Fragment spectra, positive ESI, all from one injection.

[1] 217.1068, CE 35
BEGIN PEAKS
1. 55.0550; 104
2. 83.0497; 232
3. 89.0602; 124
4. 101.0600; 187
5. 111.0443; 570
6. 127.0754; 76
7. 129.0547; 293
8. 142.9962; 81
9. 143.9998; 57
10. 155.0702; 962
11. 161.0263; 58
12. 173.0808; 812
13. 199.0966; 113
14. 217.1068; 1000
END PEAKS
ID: The ion is C10H17O5+. Observed at 3.8 min.
Annotated peaks: 55.0550: C4H7+; 83.0497: C5H7O+; 89.0602: C4H9O2+; 101.0600: C5H9O2+; 111.0443: C6H7O2+; 127.0754: C7H11O2+; 129.0547: C6H9O3+; 155.0702: C8H11O3+; 173.0808: C8H13O4+; 199.0966: C10H15O4+; 217.1068: precursor

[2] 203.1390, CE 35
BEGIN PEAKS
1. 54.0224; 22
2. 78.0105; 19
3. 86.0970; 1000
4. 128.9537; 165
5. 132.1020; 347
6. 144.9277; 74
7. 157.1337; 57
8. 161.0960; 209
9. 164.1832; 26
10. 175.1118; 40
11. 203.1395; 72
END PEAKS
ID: Ion C9H19N2O3+, likely [M+H]+ of C9H18N2O3; structure open. Likely class: Carboxylic acids and derivatives. Observed at 3.7 min.
Annotated peaks: 86.0970: C5H12N+; 132.1020: C6H14NO2+; 157.1337: C8H17N2O+; 203.1395: precursor
Chance of each structure for C9H18N2O3 [M+H]+: Ala-Ile, CCC(C)C(NC(=O)C(C)N)C(=O)O: 0.11; Ala-Leu, CC(C)CC(NC(=O)C(C)N)C(=O)O: 0.06; something else: 0.83

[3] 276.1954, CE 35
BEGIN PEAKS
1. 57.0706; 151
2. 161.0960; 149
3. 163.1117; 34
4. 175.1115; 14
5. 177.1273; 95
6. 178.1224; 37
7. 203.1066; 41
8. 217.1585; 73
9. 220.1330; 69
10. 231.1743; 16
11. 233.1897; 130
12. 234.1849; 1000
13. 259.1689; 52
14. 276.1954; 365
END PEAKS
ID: The ion is C17H26NO2+. Observed at 3.8 min.
Annotated peaks: 57.0706: C4H9+; 161.0960: C11H13O+; 177.1273: C12H17O+; 203.1066: C13H15O2+; 217.1585: C15H21O+; 220.1330: C13H18NO2+; 233.1897: C16H25O+; 234.1849: C15H24NO+; 259.1689: C17H23O2+; 276.1954: precursor
Chance of each structure for C17H25NO2 [M+H]+: CC(C)(C)c1cc(C2CC(=O)N2)cc(C(C)(C)C)c1O (in silico): 0.10; 3-(3,5-ditert-butyl-2-hydroxyphenyl)prop-2-enamide, CC(C)(C)c1cc(C=CC(N)=O)c(O)c(C(C)(C)C)c1: 0.03; something else: 0.87

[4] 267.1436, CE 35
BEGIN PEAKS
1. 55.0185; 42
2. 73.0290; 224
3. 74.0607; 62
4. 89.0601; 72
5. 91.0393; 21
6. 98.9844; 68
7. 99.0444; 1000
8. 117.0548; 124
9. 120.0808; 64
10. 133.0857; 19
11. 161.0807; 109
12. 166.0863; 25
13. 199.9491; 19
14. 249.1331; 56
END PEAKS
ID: Ion C11H23O7+, likely [M+H]+ of C11H22O7; structure open. Observed at 3.6 min.
Annotated peaks: 55.0185: C3H3O+; 73.0290: C3H5O2+; 89.0601: C4H9O2+; 99.0444: C5H7O2+; 117.0548: C5H9O3+; 161.0807: C7H13O4+; 249.1331: C11H21O6+
Chance of each structure for C11H22O7 [M+H]+: O=C(O)CCOCCOCCOCCOCCO (in silico): 0.04; O=C(CCO)OCCOCCOCCOCCO (in silico): 0.03; O=C(CCOCCO)OCCOCCOCCO (in silico): 0.03; something else: 0.90

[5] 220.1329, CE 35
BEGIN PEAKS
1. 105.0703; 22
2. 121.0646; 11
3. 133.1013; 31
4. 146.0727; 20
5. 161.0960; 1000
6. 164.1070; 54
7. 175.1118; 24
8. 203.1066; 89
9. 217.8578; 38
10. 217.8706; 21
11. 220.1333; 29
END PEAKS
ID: The ion is C13H18NO2+. Observed at 4.0 min.
Annotated peaks: 161.0960: C11H13O+; 164.1070: C10H14NO+; 203.1066: C13H15O2+; 220.1333: precursor

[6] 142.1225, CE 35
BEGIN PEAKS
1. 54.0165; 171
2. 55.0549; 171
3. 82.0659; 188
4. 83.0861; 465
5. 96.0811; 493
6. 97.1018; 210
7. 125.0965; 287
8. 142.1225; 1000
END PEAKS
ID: The ion is C8H16NO+. Observed at 3.8 min.
Annotated peaks: 55.0549: C4H7+; 82.0659: C5H8N+; 83.0861: C6H11+; 96.0811: C6H10N+; 97.1018: C7H13+; 125.0965: C8H13O+; 142.1225: precursor
Chance of each structure for C8H17NO2 [M+H-H2O]+: Pregabalin, CC(C)CC(CN)CC(=O)O: 0.29; 3-aminooctanoic acid, CCCCCC(N)CC(=O)O: 0.03; something else: 0.68

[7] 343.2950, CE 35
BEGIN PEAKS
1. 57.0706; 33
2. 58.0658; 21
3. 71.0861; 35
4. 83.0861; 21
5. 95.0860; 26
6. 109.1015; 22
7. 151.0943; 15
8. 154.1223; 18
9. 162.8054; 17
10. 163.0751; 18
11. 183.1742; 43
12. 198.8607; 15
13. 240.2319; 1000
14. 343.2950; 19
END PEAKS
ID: The ion is C19H39N2O3+. Observed at 3.9 min.
Annotated peaks: 183.1742: C12H23O+; 240.2319: C15H30NO+; 343.2950: precursor

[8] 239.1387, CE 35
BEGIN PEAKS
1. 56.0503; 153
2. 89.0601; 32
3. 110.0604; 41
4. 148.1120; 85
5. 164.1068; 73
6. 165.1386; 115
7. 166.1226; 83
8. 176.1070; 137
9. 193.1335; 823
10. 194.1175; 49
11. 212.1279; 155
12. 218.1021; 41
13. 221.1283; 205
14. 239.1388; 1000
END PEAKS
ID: The ion is C12H19N2O3+. Likely class: Carboxylic acids and derivatives. Observed at 3.6 min.
Annotated peaks: 56.0503: C3H6N+; 110.0604: C6H8NO+; 148.1120: C10H14N+; 164.1068: C10H14NO+; 165.1386: C10H17N2+; 166.1226: C10H16NO+; 176.1070: C11H14NO+; 193.1335: C11H17N2O+; 194.1175: C11H16NO2+; 212.1279: C11H18NO3+; 221.1283: C12H17N2O2+; 239.1388: precursor

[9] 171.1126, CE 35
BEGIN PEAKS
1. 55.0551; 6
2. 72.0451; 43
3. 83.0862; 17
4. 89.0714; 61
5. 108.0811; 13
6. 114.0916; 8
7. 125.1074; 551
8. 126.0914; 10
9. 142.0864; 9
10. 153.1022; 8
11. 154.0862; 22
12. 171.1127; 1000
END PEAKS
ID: The ion is C8H15N2O2+. Observed at 3.9 min.
Annotated peaks: 72.0451: C3H6NO+; 89.0714: C3H9N2O+; 125.1074: C7H13N2+; 171.1127: precursor

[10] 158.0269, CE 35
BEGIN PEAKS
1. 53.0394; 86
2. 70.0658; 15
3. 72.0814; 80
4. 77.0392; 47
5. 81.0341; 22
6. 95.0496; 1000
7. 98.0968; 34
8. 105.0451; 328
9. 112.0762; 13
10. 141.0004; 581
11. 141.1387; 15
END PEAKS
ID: The ion is C6H8NO2S+. Likely class: Benzene and substituted derivatives. Observed at 3.6 min.
Annotated peaks: 53.0394: C4H5+; 77.0392: C6H5+; 95.0496: C6H7O+; 141.0004: C6H5O2S+

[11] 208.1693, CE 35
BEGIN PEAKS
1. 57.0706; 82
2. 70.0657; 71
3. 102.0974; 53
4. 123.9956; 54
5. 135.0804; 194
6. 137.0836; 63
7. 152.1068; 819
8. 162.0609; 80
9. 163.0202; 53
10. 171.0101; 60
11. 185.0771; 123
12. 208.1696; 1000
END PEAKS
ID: The ion is C13H22NO+. Observed at 3.9 min.
Annotated peaks: 57.0706: C4H9+; 70.0657: C4H8N+; 135.0804: C9H11O+; 152.1068: C9H14NO+; 208.1696: precursor
Chance of each structure for C13H21NO [M+H]+: 4-[2-(tert-butylamino)ethyl]-2-methylphenol, Cc1cc(CCNC(C)(C)C)ccc1O: 0.10; 4-[3-(tert-butylamino)propyl]phenol, CC(C)(C)NCCCc1ccc(O)cc1: 0.06; something else: 0.84

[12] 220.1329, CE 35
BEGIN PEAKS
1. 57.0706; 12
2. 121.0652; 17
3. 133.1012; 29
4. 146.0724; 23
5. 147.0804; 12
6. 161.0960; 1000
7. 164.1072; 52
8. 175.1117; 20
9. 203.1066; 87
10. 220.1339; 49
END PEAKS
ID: The ion is C13H18NO2+. Observed at 3.6 min.
Annotated peaks: 161.0960: C11H13O+; 164.1072: C10H14NO+; 203.1066: C13H15O2+; 220.1339: precursor

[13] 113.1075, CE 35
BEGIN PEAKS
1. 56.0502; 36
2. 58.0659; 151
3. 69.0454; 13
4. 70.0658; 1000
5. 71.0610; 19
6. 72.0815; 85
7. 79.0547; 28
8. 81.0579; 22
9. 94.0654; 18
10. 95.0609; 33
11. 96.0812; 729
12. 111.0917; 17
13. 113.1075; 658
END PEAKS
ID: Ion C6H13N2+, likely [M+H]+ of C6H12N2; structure open. Observed at 3.7 min.
Annotated peaks: 58.0659: C3H8N+; 70.0658: C4H8N+; 72.0815: C4H10N+; 96.0812: C6H10N+; 113.1075: precursor

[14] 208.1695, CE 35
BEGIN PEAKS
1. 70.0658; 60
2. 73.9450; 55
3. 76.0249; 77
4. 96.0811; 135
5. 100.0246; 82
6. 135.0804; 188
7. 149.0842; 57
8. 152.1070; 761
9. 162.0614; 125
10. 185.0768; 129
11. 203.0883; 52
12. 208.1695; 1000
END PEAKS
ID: The ion is C13H22NO+. Observed at 3.7 min.
Annotated peaks: 70.0658: C4H8N+; 96.0811: C6H10N+; 135.0804: C9H11O+; 152.1070: C9H14NO+; 208.1695: precursor
Chance of each structure for C13H21NO [M+H]+: 4-[2-(tert-butylamino)ethyl]-2-methylphenol, Cc1cc(CCNC(C)(C)C)ccc1O: 0.10; 4-[3-(tert-butylamino)propyl]phenol, CC(C)(C)NCCCc1ccc(O)cc1: 0.06; something else: 0.84

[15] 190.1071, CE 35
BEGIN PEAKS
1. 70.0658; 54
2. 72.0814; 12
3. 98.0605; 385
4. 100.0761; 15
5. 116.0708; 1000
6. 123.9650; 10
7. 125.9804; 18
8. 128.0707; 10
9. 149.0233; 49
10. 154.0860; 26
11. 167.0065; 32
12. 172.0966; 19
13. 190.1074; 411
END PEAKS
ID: The ion is C8H16NO4+. Likely class: Carboxylic acids and derivatives. Observed at 3.8 min.
Annotated peaks: 70.0658: C4H8N+; 98.0605: C5H8NO+; 116.0708: C5H10NO2+; 190.1074: precursor

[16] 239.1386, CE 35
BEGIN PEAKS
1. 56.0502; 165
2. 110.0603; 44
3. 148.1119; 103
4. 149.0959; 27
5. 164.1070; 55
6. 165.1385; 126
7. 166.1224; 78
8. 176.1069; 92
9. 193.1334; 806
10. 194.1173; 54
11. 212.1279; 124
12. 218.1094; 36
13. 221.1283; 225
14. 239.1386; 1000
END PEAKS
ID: The ion is C12H19N2O3+. Likely class: Carboxylic acids and derivatives. Observed at 3.8 min.
Annotated peaks: 56.0502: C3H6N+; 110.0603: C6H8NO+; 148.1119: C10H14N+; 164.1070: C10H14NO+; 165.1385: C10H17N2+; 166.1224: C10H16NO+; 176.1069: C11H14NO+; 193.1334: C11H17N2O+; 194.1173: C11H16NO2+; 212.1279: C11H18NO3+; 221.1283: C12H17N2O2+; 239.1386: precursor
Chance of each structure for C12H18N2O3 [M+H]+: O=C(O)C1C2CNCC(C2)C2CCCC(=O)N21: 0.04; 2-amino-6-(2-formyl-5-methylpyrrol-1-yl)hexanoic acid, Cc1ccc(C=O)n1CCCCC(N)C(=O)O (in silico): 0.04; O=C(O)C1CC2(CN1)CC1(CCCC1)NC2=O: 0.03; something else: 0.89

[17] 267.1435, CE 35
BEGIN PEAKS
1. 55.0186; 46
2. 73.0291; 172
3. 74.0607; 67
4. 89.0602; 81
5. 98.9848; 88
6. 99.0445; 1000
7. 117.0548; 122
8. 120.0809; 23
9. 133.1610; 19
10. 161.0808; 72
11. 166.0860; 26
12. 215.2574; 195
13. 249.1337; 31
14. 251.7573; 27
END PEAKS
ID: Ion C11H23O7+, likely [M+H]+ of C11H22O7; structure open. Observed at 3.8 min.
Annotated peaks: 55.0186: C3H3O+; 73.0291: C3H5O2+; 89.0602: C4H9O2+; 99.0445: C5H7O2+; 117.0548: C5H9O3+; 161.0808: C7H13O4+
Chance of each structure for C11H22O7 [M+H]+: O=C(O)CCOCCOCCOCCOCCO (in silico): 0.04; O=C(CCO)OCCOCCOCCOCCO (in silico): 0.03; O=C(CCOCCO)OCCOCCOCCO (in silico): 0.03; something else: 0.90

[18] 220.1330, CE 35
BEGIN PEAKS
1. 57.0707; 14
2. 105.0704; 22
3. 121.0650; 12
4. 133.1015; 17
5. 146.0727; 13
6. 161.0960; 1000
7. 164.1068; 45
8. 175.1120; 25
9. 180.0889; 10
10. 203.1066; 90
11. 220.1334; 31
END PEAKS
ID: The ion is C13H18NO2+. Observed at 3.8 min.
Annotated peaks: 161.0960: C11H13O+; 164.1068: C10H14NO+; 203.1066: C13H15O2+; 220.1334: precursor

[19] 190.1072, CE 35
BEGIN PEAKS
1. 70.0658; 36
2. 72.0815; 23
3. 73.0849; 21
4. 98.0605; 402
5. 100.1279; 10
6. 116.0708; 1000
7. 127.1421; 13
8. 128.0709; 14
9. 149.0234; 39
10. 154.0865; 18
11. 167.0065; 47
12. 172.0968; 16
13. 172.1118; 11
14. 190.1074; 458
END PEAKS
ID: The ion is C8H16NO4+. Observed at 4.0 min.
Annotated peaks: 98.0605: C5H8NO+; 116.0708: C5H10NO2+; 190.1074: precursor

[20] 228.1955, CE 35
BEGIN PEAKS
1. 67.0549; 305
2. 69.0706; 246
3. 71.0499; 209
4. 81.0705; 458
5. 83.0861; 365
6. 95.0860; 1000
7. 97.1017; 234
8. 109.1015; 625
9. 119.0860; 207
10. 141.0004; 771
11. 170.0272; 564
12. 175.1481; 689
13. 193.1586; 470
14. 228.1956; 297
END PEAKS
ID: The ion is C13H26NO2+. Observed at 3.8 min.
Annotated peaks: 67.0549: C5H7+; 69.0706: C5H9+; 71.0499: C4H7O+; 81.0705: C6H9+; 83.0861: C6H11+; 95.0860: C7H11+; 97.1017: C7H13+; 109.1015: C8H13+; 119.0860: C9H11+; 175.1481: C13H19+; 193.1586: C13H21O+; 228.1956: precursor

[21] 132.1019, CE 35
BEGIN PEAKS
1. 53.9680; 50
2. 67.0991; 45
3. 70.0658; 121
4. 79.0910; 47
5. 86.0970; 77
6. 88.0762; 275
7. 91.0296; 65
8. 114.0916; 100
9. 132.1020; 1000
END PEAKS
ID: The ion is C6H14NO2+. Observed at 3.9 min.
Annotated peaks: 70.0658: C4H8N+; 86.0970: C5H12N+; 88.0762: C4H10NO+; 114.0916: C6H12NO+; 132.1020: precursor

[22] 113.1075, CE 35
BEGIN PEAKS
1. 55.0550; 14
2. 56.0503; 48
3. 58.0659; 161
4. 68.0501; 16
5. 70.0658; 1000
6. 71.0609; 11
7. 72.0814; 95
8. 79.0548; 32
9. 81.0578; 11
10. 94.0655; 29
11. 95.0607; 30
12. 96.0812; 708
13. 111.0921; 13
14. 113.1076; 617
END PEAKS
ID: Ion C6H13N2+, likely [M+H]+ of C6H12N2; structure open. Observed at 4.0 min.
Annotated peaks: 56.0503: C3H6N+; 58.0659: C3H8N+; 70.0658: C4H8N+; 72.0814: C4H10N+; 96.0812: C6H10N+; 113.1076: precursor

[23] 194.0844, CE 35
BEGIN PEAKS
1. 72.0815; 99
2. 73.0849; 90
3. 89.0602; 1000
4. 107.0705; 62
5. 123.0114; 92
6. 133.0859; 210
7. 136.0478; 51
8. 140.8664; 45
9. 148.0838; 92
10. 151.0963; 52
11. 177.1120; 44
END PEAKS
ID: The ion is C7H16NO3S+. Observed at 3.9 min.
Annotated peaks: 72.0815: C4H10N+; 89.0602: C4H9O2+; 107.0705: C4H11O3+; 123.0114: C3H7O3S+; 133.0859: C6H13O3+

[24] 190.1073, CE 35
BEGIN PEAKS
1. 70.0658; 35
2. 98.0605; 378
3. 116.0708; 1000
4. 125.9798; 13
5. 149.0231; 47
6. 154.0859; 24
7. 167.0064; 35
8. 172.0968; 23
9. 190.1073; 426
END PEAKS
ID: The ion is C8H16NO4+. Likely class: Carboxylic acids and derivatives. Observed at 3.6 min.
Annotated peaks: 98.0605: C5H8NO+; 116.0708: C5H10NO2+; 190.1073: precursor

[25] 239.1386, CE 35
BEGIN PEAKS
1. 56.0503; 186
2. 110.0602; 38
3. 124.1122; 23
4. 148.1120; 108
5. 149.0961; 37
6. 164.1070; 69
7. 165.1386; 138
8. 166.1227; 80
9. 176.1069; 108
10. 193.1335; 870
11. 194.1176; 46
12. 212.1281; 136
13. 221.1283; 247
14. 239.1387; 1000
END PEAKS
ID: The ion is C12H19N2O3+. Likely class: Carboxylic acids and derivatives. Observed at 4.0 min.
Annotated peaks: 56.0503: C3H6N+; 110.0602: C6H8NO+; 148.1120: C10H14N+; 149.0961: C10H13O+; 164.1070: C10H14NO+; 165.1386: C10H17N2+; 166.1227: C10H16NO+; 176.1069: C11H14NO+; 193.1335: C11H17N2O+; 194.1176: C11H16NO2+; 212.1281: C11H18NO3+; 221.1283: C12H17N2O2+; 239.1387: precursor

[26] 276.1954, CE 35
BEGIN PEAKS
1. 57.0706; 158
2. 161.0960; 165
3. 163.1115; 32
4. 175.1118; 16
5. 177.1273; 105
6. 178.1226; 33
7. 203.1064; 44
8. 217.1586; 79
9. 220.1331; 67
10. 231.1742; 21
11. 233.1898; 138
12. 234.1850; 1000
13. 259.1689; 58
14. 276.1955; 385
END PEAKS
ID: The ion is C17H26NO2+. Observed at 4.0 min.
Annotated peaks: 57.0706: C4H9+; 161.0960: C11H13O+; 177.1273: C12H17O+; 203.1064: C13H15O2+; 217.1586: C15H21O+; 220.1331: C13H18NO2+; 233.1898: C16H25O+; 234.1850: C15H24NO+; 276.1955: precursor
Chance of each structure for C17H25NO2 [M+H]+: CC(C)(C)c1cc(C2CC(=O)N2)cc(C(C)(C)C)c1O (in silico): 0.10; 3-(3,5-ditert-butyl-2-hydroxyphenyl)prop-2-enamide, CC(C)(C)c1cc(C=CC(N)=O)c(O)c(C(C)(C)C)c1: 0.03; something else: 0.87

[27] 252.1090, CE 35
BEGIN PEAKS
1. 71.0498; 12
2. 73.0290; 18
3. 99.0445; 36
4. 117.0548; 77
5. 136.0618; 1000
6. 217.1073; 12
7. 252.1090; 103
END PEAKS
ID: [M+H]+ of Deoxyadenosine (C10H13N5O3); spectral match. Nc1ncnc2c1ncn2C1CC(O)C(CO)O1 Stereochemistry is not determined. Belongs to Purine nucleosides. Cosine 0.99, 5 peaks. Observed at 3.6 min.
Annotated peaks: 71.0498: C4H7O+; 73.0290: C3H5O2+; 99.0445: C5H7O2+; 117.0548: C5H9O3+ (*C1CC(O)C(CO)O1); 136.0618: C5H6N5+ protonated adenine; 252.1090: precursor

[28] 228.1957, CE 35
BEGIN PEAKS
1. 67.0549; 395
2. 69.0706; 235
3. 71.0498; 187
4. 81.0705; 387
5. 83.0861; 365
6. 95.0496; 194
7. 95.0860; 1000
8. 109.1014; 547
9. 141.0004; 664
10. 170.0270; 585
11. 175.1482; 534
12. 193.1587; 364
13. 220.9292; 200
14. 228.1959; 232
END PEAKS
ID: The ion is C13H26NO2+. Observed at 3.6 min.
Annotated peaks: 67.0549: C5H7+; 69.0706: C5H9+; 71.0498: C4H7O+; 81.0705: C6H9+; 83.0861: C6H11+; 95.0496: C6H7O+; 95.0860: C7H11+; 109.1014: C8H13+; 175.1482: C13H19+; 193.1587: C13H21O+; 228.1959: precursor

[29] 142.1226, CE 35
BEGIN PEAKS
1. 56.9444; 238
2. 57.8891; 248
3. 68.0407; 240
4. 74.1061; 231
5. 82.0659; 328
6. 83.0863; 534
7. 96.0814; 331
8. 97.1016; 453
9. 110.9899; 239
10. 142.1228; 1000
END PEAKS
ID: The ion is C8H16NO+. Observed at 3.7 min.
Annotated peaks: 82.0659: C5H8N+; 83.0863: C6H11+; 96.0814: C6H10N+; 97.1016: C7H13+; 142.1228: precursor
Chance of each structure for C8H15NO [M+H]+: 3-ethyl-3-(hydroxymethyl)pentanenitrile, CCC(CC)(CO)CC#N: 0.12; 2-hydroxy-2-propylpentanenitrile, CCCC(O)(C#N)CCC: 0.04; something else: 0.84

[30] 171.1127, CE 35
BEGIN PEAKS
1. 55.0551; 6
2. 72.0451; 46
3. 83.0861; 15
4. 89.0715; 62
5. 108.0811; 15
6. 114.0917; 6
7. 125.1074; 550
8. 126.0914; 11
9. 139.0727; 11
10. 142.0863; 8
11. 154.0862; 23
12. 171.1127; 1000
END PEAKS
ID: Ion C8H15N2O2+, likely [M+H]+ of C8H14N2O2; structure open. Likely class: Carboxylic acids and derivatives. Observed at 3.7 min.
Annotated peaks: 72.0451: C3H6NO+; 89.0715: C3H9N2O+; 125.1074: C7H13N2+; 154.0862: C8H12NO2+; 171.1127: precursor

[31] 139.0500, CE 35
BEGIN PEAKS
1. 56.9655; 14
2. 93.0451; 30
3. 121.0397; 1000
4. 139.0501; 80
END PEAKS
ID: Ion C6H7N2O2+, likely [M+H]+ of C6H6N2O2; structure open. Observed at 3.9 min.
Annotated peaks: 121.0397: C6H5N2O+; 139.0501: precursor
Chance of each structure for C6H6N2O2 [M+H]+: Urocanic acid, O=C(O)C=Cc1cnc[nH]1: 0.49; 2-aminonicotinic acid, Nc1ncccc1C(=O)O: 0.08; something else: 0.43

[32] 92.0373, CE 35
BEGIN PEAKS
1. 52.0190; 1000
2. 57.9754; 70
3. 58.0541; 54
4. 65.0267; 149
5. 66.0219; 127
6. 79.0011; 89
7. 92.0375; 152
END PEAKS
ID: Unassigned. Observed at 3.8 min.

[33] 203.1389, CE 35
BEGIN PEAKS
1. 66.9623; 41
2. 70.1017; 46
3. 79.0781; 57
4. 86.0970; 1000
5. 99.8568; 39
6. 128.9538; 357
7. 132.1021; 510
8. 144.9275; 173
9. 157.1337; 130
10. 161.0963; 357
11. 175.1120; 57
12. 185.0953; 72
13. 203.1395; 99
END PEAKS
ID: Ion C9H19N2O3+, likely [M+H]+ of C9H18N2O3; structure open. Likely class: Carboxylic acids and derivatives. Observed at 3.9 min.
Annotated peaks: 86.0970: C5H12N+; 132.1021: C6H14NO2+; 157.1337: C8H17N2O+; 203.1395: precursor
Chance of each structure for C9H18N2O3 [M+H]+: Ala-Ile, CCC(C)C(NC(=O)C(C)N)C(=O)O: 0.11; Ala-Leu, CC(C)CC(NC(=O)C(C)N)C(=O)O: 0.06; something else: 0.83

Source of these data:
MS platform: Q Exactive
Sample metadata: run type: pooled QC; method: HILIC positive mode DDA; material: Marine particulate matter; chromatography: HILIC; SeQuant ZIC- pHILIC (150 x 2.1mm,5um)
Project: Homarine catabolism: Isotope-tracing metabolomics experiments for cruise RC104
